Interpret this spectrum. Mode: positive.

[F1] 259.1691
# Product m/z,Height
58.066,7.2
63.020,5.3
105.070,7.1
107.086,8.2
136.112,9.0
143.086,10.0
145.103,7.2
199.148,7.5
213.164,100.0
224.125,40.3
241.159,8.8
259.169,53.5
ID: Composition C17H23O2+; not identified further. tR 5.4 min.
Fragment ions: 259.169 = precursor; 241.159 = C17H21O+; 213.164 = C16H21+; 199.148 = C15H19+; 143.086 = C11H11+; 107.086 = C8H11+; 105.070 = C8H9+
Structure candidates, most likely first: C=C1CCC2C(OC(=O)C23CC3C)C2C(=C)CCC12 as [M+H]+, p=0.07; C=C1CCCC2(C)CC3OC(=O)C4(CC4C)C3CC12O as [M+H-H2O]+, p=0.04; something else, p=0.89

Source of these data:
Organism: Rattus norvegicus
Mass spectrometer: Q Exactive
Preparation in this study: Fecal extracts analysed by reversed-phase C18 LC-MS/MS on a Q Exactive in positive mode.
Treatment: prebiotic diet
Setting: normal light-dark cycle
Material: feces
Title: ONR Primary - Rat - fecal
Keywords: ONR, Stool, metabolomics, sleep, GNPS
